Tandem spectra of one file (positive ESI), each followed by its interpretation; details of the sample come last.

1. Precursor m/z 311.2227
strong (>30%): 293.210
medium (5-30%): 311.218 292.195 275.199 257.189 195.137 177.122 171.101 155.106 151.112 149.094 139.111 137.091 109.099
Ion formula C18H31O4+; adduct and structure open. tR 4.4 min.
Fragment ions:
109.099 C8H13+
139.111 C9H15O+
149.094 C10H13O+
151.112 C10H15O+
155.106 C9H15O2+
171.101 C9H15O3+
195.137 C12H19O2+
257.189 C18H25O+ (loss of 3 H2O)
275.199 C18H27O2+ (loss of 2 H2O)
293.210 C18H29O3+ (loss of H2O)
311.218 C18H31O4+ (precursor)

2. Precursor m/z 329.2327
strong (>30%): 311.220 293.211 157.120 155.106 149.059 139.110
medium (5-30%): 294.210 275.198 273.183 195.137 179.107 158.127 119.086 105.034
Ion formula C18H33O5+; adduct and structure open. tR 4.4 min.
Fragment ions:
105.034 C7H5O+
119.086 C9H11+
139.110 C9H15O+
149.059 C9H9O2+
155.106 C9H15O2+
157.120 C9H17O2+
179.107 C11H15O2+
195.137 C12H19O2+
275.198 C18H27O2+ (loss of 3 H2O)
293.211 C18H29O3+ (loss of 2 H2O)
311.220 C18H31O4+ (loss of H2O)

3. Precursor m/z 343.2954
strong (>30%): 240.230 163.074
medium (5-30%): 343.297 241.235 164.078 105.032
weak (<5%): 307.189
Ion formula C19H39N2O3+; adduct and structure open. Likely class: Carboxylic acids and derivatives. tR 4.6 min.
Fragment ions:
105.032 C7H5O+
163.074 C10H11O2+
240.230 C15H30NO+
343.297 C19H39N2O3+ (precursor)

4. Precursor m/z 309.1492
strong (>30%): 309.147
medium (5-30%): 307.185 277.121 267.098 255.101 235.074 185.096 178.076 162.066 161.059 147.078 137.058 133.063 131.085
Ion formula C20H21O3+; adduct and structure open. tR 4.8 min.
Fragment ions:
131.085 C10H11+
133.063 C9H9O+
137.058 C8H9O2+
147.078 C10H11O+
161.059 C10H9O2+
185.096 C13H13O+
235.074 C16H11O2+ (loss of C4H10O)
255.101 C16H15O3+ (loss of C4H6)
267.098 C17H15O3+ (loss of C3H6)
277.121 C19H17O2+ (loss of CH4O)
309.147 C20H21O3+ (precursor)

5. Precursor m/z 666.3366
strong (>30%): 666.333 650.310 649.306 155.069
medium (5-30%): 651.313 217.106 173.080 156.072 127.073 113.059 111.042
Likely formula C30H48O15 ([M+NH4]+, ion C30H52NO15+). Likely class: Carboxylic acids and derivatives. tR 4.8 min.
Fragment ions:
111.042 C6H7O2+
113.059 C6H9O2+
127.073 C7H11O2+
155.069 C8H11O3+
173.080 C8H13O4+
217.106 C10H17O5+
649.306 C30H49O15+ (loss of NH3)
666.333 C30H52NO15+ (precursor)
Possible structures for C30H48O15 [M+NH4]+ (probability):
O=C1CCCCC(=O)OCCOCCOC(=O)CCCCC(=O)OCCOCCOC(=O)CCCCC(=O)OCCOCCO1 (in silico) (21%)
other (79%)

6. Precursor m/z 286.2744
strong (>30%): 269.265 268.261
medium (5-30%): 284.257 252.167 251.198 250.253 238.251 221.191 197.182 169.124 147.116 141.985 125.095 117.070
Ion formula C17H36NO2+; adduct and structure open. tR 5.1 min.
Fragment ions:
125.095 C8H13O+
147.116 C11H15+
238.251 C16H32N+ (loss of CH4O2)
250.253 C17H32N+ (loss of 2 H2O)
268.261 C17H34NO+ (loss of H2O)

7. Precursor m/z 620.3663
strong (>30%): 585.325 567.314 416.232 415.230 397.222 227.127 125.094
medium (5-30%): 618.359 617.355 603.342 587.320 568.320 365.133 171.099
Ion formula C30H54NO12+; adduct and structure open. tR 5.2 min.
Fragment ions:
125.094 C8H13O+
171.099 C9H15O3+
227.127 C12H19O4+
397.222 C21H33O7+
415.230 C21H35O8+
567.314 C30H47O10+ (loss of 2 H2O + NH3)
585.325 C30H49O11+ (loss of H2O + NH3)

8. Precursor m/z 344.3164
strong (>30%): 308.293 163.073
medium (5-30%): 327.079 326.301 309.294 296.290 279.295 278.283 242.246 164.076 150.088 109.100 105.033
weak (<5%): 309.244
Likely formula C20H41NO3 ([M+H]+, ion C20H42NO3+). tR 5.2 min.
Fragment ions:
109.100 C8H13+
242.246 C15H32NO+
278.283 C19H36N+ (loss of CH6O3)
296.290 C19H38NO+ (loss of CH4O2)
308.293 C20H38NO+ (loss of 2 H2O)
326.301 C20H40NO2+ (loss of H2O)

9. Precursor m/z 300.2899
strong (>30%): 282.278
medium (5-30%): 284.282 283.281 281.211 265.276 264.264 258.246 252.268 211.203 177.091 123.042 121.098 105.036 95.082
Ion formula C18H38NO2+; adduct and structure open. tR 5.3 min.
Fragment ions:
211.203 C14H27O+ (loss of C4H11NO)
252.268 C17H34N+ (loss of CH4O2)
282.278 C18H36NO+ (loss of H2O)

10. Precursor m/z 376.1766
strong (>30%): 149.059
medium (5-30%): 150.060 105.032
Best structure, with high confidence: Triethylene glycol dibenzoate, O=C(OCCOCCOCCOC(=O)c1ccccc1)c1ccccc1 (C20H22O6, [M+NH4]+). Likely class: Benzene and substituted derivatives. tR 5.4 min.
Fragment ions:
105.032 C7H5O+ benzoyl
149.059 C9H9O2+
Possible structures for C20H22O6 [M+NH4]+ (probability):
Triethylene glycol dibenzoate, O=C(OCCOCCOCCOC(=O)c1ccccc1)c1ccccc1 (93%)
other (7%)

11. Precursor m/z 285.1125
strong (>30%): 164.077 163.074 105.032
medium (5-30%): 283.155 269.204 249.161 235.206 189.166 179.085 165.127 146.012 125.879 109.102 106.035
Likely formula C17H16O4 ([M+H]+, ion C17H17O4+). Likely class: Benzene and substituted derivatives. tR 5.8 min.
Fragment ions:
105.032 C7H5O+
163.074 C10H11O2+
179.085 C14H11+
Possible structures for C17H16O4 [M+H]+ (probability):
CC(COC(=O)c1ccccc1)OC(=O)c1ccccc1 (49%)
3-benzoyloxypropyl benzoate, O=C(OCCCOC(=O)c1ccccc1)c1ccccc1 (14%)
other (37%)

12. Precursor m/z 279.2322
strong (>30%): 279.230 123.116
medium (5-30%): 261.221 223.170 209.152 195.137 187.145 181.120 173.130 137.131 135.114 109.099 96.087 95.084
Ion formula C18H31O2+; adduct and structure open. tR 5.9 min.
Fragment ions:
95.084 C7H11+
109.099 C8H13+
123.116 C9H15+
135.114 C10H15+
137.131 C10H17+
181.120 C11H17O2+ (loss of C7H14)
195.137 C12H19O2+ (loss of C6H12)
209.152 C13H21O2+ (loss of C5H10)
223.170 C14H23O2+ (loss of C4H8)
261.221 C18H29O+ (loss of H2O)
279.230 C18H31O2+ (precursor)

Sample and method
Species: Homo sapiens
Mass spectrometer: maXis
Material: skin swab
Study: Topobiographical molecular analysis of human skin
